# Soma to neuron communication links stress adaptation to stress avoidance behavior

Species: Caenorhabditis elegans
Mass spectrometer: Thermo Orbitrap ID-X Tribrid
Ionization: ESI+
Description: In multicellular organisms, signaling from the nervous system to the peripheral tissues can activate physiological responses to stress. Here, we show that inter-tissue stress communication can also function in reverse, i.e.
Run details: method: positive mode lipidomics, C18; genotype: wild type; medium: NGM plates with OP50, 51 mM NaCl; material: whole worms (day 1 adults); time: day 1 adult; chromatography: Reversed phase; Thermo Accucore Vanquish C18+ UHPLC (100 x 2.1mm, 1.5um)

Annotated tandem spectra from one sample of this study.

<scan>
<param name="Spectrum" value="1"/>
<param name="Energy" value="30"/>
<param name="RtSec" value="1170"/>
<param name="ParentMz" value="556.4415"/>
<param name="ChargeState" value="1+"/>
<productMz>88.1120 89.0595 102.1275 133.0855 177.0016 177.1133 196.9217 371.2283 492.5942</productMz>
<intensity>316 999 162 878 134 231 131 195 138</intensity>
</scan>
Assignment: Composition C28H62NO9+; not identified further. Class: Organooxygen compounds. Estimated probability 1.00.
Fragment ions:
- 89.0595 C4H9O2+
- 133.0855 C6H13O3+

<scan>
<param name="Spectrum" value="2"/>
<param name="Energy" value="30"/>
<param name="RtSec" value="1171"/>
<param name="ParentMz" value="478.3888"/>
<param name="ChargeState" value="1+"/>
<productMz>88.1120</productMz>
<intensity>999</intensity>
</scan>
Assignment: Composition C29H52NO4+; not identified further. Class: Steroids and steroid derivatives. Estimated probability 0.91.
Fragment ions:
- 88.1120 C5H14N+

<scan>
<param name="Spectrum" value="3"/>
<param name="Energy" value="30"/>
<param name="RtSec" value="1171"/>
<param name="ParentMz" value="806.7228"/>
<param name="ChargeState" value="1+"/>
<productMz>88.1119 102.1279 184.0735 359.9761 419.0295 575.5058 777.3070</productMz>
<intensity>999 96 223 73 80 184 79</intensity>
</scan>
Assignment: Composition C50H96NO6+; not identified further. Class: Glycerolipids. Estimated probability 0.94.
Fragment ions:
- 184.0735 C9H12O4+•

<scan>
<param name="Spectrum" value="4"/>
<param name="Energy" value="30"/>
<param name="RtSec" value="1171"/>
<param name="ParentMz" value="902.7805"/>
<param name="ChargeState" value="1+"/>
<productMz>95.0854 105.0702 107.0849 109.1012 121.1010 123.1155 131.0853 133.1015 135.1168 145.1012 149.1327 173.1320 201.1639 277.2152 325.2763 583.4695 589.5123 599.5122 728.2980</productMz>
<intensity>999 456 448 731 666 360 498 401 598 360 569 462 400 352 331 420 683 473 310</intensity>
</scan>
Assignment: Composition C56H104NO7+; not identified further. Class: Glycerolipids. Estimated probability 0.91.
Fragment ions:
- 95.0854 C7H11+
- 105.0702 C8H9+
- 107.0849 C8H11+
- 109.1012 C8H13+
- 121.1010 C9H13+
- 131.0853 C10H11+
- 133.1015 C10H13+
- 135.1168 C10H15+
- 145.1012 C11H13+
- 149.1327 C11H17+
- 173.1320 C13H17+
- 201.1639 C15H21+
- 277.2152 C18H29O2+
- 325.2763 C23H35N+•

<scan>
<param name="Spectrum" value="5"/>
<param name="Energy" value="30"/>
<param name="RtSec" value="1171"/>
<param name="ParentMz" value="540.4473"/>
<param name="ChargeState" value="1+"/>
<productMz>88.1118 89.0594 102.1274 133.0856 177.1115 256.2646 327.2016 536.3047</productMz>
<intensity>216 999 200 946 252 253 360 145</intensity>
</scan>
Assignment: Composition C28H62NO8+; not identified further. Class: Organooxygen compounds. Estimated probability 0.98.
Fragment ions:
- 327.2016 C14H31O8+

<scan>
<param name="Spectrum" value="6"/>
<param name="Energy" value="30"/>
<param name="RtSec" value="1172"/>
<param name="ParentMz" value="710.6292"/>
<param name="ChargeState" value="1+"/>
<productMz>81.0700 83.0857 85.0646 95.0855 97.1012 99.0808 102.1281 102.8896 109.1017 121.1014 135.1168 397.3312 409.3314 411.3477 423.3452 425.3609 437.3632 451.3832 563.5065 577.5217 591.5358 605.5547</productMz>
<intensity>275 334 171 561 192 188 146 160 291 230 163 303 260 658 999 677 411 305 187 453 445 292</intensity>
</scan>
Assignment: Composition C43H84NO6+; not identified further. Class: Glycerolipids. Estimated probability 0.99.
Fragment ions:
- 81.0700 C6H9+
- 83.0857 C6H11+
- 85.0646 C5H9O+
- 95.0855 C7H11+
- 97.1012 C7H13+
- 99.0808 C6H11O+
- 109.1017 C8H13+
- 121.1014 C9H13+
- 135.1168 C10H15+
- 397.3312 C24H45O4+
- 409.3314 C25H45O4+
- 423.3452 C26H47O4+
- 425.3609 C26H49O4+
- 577.5217 C40H67NO+•
- 591.5358 C41H69NO+•

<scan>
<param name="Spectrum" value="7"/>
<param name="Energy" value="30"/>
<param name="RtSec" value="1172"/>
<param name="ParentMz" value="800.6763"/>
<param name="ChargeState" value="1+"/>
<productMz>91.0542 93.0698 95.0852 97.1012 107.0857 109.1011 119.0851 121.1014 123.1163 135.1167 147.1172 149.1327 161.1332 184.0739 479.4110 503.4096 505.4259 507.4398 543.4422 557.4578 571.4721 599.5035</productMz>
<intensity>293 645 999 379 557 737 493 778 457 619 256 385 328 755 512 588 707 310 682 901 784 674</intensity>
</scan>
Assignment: The ion is best explained as C50H90NO6+.
Fragment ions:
- 91.0542 C7H7+
- 93.0698 C7H9+
- 95.0852 C7H11+
- 97.1012 C7H13+
- 107.0857 C8H11+
- 109.1011 C8H13+
- 119.0851 C9H11+
- 121.1014 C9H13+
- 123.1163 C9H15+
- 135.1167 C10H15+
- 147.1172 C11H15+
- 149.1327 C11H17+
- 479.4110 C33H53NO+•
- 503.4096 C32H55O4+
- 507.4398 C32H59O4+
- 571.4721 C37H63O4+
- 599.5035 C39H67O4+

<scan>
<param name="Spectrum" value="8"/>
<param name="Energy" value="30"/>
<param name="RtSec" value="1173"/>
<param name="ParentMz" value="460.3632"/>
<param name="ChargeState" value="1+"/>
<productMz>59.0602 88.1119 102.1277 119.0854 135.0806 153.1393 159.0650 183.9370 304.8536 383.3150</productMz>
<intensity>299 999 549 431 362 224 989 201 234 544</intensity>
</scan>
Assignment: Composition C25H50NO6+; not identified further. Estimated probability 0.96.
Fragment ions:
- 119.0854 C9H11+
- 135.0806 C9H11O+
- 159.0650 C7H11O4+
- 383.3150 C23H43O4+

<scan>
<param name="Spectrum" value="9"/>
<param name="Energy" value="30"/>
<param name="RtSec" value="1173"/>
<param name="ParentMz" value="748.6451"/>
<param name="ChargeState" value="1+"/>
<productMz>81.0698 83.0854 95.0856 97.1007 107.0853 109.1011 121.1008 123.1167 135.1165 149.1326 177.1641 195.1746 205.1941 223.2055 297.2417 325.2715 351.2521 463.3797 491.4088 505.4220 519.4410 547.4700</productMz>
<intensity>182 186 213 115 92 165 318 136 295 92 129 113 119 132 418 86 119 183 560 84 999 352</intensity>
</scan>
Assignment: triacylglycerol; TG 43:3; C46H82O6; [M+NH4]+.
Fragment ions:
- 81.0698 C6H9+
- 83.0854 C6H11+
- 95.0856 C7H11+
- 97.1007 C7H13+
- 107.0853 C8H11+
- 109.1011 C8H13+
- 121.1008 C9H13+
- 123.1167 C9H15+
- 135.1165 C10H15+
- 149.1326 C11H17+
- 177.1641 C13H21+
- 195.1746 C13H23O+
- 205.1941 C15H25+
- 223.2055 C15H27O+
- 297.2417 C18H33O3+
- 351.2521 C21H35O4+
- 491.4088 C31H55O4+
- 519.4410 C33H59O4+
- 547.4700 C35H63O4+

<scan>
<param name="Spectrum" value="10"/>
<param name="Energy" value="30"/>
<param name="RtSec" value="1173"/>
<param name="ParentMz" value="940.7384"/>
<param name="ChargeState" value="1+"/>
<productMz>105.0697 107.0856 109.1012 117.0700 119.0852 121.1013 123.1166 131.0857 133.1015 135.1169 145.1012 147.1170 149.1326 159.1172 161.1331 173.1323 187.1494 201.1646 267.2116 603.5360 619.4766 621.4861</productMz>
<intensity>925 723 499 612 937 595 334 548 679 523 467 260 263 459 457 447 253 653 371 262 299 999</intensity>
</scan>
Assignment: Composition C61H98NO6+; not identified further. Class: Glycerolipids. Estimated probability 1.00.
Fragment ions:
- 105.0697 C8H9+
- 107.0856 C8H11+
- 109.1012 C8H13+
- 117.0700 C9H9+
- 119.0852 C9H11+
- 121.1013 C9H13+
- 123.1166 C9H15+
- 131.0857 C10H11+
- 133.1015 C10H13+
- 135.1169 C10H15+
- 145.1012 C11H13+
- 147.1170 C11H15+
- 149.1326 C11H17+
- 159.1172 C12H15+
- 173.1323 C13H17+
- 603.5360 C42H69NO+•
- 621.4861 C41H65O4+

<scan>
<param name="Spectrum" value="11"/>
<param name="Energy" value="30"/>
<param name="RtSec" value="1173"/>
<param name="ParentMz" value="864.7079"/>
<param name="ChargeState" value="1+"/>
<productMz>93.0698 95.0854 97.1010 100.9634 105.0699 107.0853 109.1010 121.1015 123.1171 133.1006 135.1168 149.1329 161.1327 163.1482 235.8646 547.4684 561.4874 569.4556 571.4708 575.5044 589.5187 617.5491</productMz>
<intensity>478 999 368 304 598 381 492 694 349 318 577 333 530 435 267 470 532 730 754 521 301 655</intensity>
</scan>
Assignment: Composition C55H94NO6+; not identified further. Class: Glycerolipids. Estimated probability 1.00.
Fragment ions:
- 93.0698 C7H9+
- 95.0854 C7H11+
- 97.1010 C7H13+
- 105.0699 C8H9+
- 107.0853 C8H11+
- 109.1010 C8H13+
- 121.1015 C9H13+
- 123.1171 C9H15+
- 133.1006 C10H13+
- 135.1168 C10H15+
- 149.1329 C11H17+
- 161.1327 C12H17+
- 163.1482 C12H19+
- 561.4874 C36H65O4+
- 569.4556 C37H61O4+
- 571.4708 C37H63O4+
- 575.5044 C40H65NO+•
- 589.5187 C38H69O4+
- 617.5491 C40H73O4+

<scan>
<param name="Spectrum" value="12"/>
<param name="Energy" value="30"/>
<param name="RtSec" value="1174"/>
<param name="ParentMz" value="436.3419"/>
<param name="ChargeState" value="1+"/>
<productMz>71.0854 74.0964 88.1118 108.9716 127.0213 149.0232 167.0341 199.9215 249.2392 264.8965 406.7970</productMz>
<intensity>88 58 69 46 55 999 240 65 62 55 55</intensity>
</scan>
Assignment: C26H46NO4+; most likely C26H42O4 as [M+NH4]+. No structure assigned. Class: Benzene and substituted derivatives. Estimated probability 0.91.
Ranked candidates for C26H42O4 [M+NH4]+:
- Dinonyl phthalate, CCCCCCCCCOC(=O)c1ccccc1C(=O)OCCCCCCCCC: 0.11
- Octyl decyl phthalate, CCCCCCCCCCOC(=O)c1ccccc1C(=O)OCCCCCCCC: 0.05
- 1-O-heptyl 2-O-undecyl benzene-1,2-dicarboxylate, CCCCCCCCCCCOC(=O)c1ccccc1C(=O)OCCCCCCC: 0.04
- bis(2-ethylheptyl) benzene-1,2-dicarboxylate, CCCCCC(CC)COC(=O)c1ccccc1C(=O)OCC(CC)CCCCC: 0.03
- other: 0.77
Fragment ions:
- 71.0854 C5H11+
- 149.0232 C8H5O3+
- 167.0341 C8H7O4+

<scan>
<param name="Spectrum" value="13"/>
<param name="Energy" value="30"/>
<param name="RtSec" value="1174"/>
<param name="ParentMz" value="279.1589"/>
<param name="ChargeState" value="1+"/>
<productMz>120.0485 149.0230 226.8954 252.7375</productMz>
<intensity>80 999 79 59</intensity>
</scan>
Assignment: Composition C16H23O4+; not identified further. Class: Benzene and substituted derivatives. Estimated probability 1.00.
Ranked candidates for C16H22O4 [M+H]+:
- Dibutyl phthalate, CCCCOC(=O)c1ccccc1C(=O)OCCCC: 0.26
- Octyl hydrogen phthalate, CCCCCCCCOC(=O)c1ccccc1C(=O)O: 0.04
- Diisobutyl phthalate, CC(C)COC(=O)c1ccccc1C(=O)OCC(C)C: 0.04
- other: 0.66
Fragment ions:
- 149.0230 C8H5O3+

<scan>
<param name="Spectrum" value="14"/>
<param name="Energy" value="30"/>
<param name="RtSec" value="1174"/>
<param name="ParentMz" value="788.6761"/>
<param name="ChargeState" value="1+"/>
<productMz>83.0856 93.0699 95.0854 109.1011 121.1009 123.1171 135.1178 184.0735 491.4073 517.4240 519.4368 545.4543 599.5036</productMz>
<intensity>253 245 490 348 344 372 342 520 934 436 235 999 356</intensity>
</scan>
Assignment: triacylglycerol; TG 46:4; C49H86O6; [M+NH4]+.
Fragment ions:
- 83.0856 C6H11+
- 93.0699 C7H9+
- 95.0854 C7H11+
- 109.1011 C8H13+
- 121.1009 C9H13+
- 123.1171 C9H15+
- 491.4073 C31H55O4+
- 517.4240 C33H57O4+
- 545.4543 C35H61O4+
- 599.5036 C39H67O4+

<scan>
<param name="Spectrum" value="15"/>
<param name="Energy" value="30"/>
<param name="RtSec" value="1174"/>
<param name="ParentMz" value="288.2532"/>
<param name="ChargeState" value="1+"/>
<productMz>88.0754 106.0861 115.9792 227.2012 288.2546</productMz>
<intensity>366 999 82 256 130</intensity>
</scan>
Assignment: Lauryl diethanolamide, CCCCCCCCCCCC(=O)N(CCO)CCO or a close isomer (C16H33NO3, [M+H]+). Class: Fatty Acyls. Estimated probability 0.99.
Ranked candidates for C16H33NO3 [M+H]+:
- Lauryl diethanolamide, CCCCCCCCCCCC(=O)N(CCO)CCO: 0.16
- other: 0.84
Fragment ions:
- 88.0754 C4H10NO+
- 106.0861 C4H12NO2+
- 288.2546 precursor

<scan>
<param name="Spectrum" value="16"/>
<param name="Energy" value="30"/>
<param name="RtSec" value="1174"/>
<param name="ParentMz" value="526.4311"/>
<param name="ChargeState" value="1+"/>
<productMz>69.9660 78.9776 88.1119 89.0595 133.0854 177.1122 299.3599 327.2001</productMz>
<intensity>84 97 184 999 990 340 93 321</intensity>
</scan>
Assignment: C27H60NO8+; most likely C27H56O8 as [M+NH4]+. No structure assigned. Class: Organooxygen compounds. Estimated probability 0.97.
Ranked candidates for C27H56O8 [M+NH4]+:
- CCCCCCCCCCCCCOCCOCCOCCOCCOCCOCCOCCO: 0.19
- CCCCCCCCCCCC(C)OCCOCCOCCOCCOCCOCCOCCO (in silico): 0.10
- other: 0.71
Fragment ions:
- 327.2001 C14H31O8+

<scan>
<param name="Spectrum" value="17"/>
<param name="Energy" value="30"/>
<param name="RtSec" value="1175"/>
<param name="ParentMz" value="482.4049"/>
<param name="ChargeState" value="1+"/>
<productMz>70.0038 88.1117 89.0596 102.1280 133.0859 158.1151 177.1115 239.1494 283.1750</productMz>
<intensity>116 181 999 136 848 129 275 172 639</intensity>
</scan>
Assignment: C25H56NO7+; most likely C25H52O7 as [M+NH4]+. No structure assigned. Class: Organooxygen compounds. Estimated probability 0.93.
Ranked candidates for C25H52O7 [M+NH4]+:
- CCCCCCCCCCCCCOCCOCCOCCOCCOCCOCCO: 0.28
- CCCCCCCCCCCC(C)OCCOCCOCCOCCOCCOCCO (in silico): 0.06
- other: 0.66
Fragment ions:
- 239.1494 C10H23O6+
- 283.1750 C12H27O7+

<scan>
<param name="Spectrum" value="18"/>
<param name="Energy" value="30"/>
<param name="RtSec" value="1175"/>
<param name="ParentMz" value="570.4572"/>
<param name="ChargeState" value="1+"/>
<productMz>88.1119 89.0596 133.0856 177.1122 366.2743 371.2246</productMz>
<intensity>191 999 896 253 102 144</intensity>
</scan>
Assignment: C29H64NO9+; most likely C29H60O9 as [M+NH4]+. No structure assigned. Class: Organooxygen compounds. Estimated probability 0.94.
Ranked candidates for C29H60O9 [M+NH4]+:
- CCCCCCCCCCCC(C)OCCOCCOCCOCCOCCOCCOCCOCCO: 0.26
- CCCCCCCCCCCCCOCCOCCOCCOCCOCCOCCOCCOCCO: 0.14
- CCCCCCCCCCC(CC)OCCOCCOCCOCCOCCOCCOCCOCCO (in silico): 0.04
- CCCCCCC(CCCCCC)OCCOCCOCCOCCOCCOCCOCCOCCO (in silico): 0.03
- other: 0.53
Fragment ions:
- 89.0596 C4H9O2+
- 133.0856 C6H13O3+
- 177.1122 C8H17O4+

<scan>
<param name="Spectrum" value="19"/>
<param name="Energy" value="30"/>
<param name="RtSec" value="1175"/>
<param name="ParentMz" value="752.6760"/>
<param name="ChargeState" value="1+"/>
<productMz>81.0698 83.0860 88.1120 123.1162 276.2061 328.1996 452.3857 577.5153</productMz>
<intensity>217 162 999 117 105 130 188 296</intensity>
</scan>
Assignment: Composition C46H90NO6+; not identified further. Class: Glycerolipids. Estimated probability 0.97.
Fragment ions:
- 81.0698 C6H9+
- 83.0860 C6H11+
- 123.1162 C9H15+

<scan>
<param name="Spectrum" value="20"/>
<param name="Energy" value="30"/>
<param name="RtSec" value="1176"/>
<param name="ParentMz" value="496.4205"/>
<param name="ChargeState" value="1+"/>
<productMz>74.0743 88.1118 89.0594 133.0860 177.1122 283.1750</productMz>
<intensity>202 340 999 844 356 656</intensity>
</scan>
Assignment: Composition C26H58NO7+; not identified further. Class: Organooxygen compounds. Estimated probability 0.92.
Fragment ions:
- 283.1750 C12H27O7+
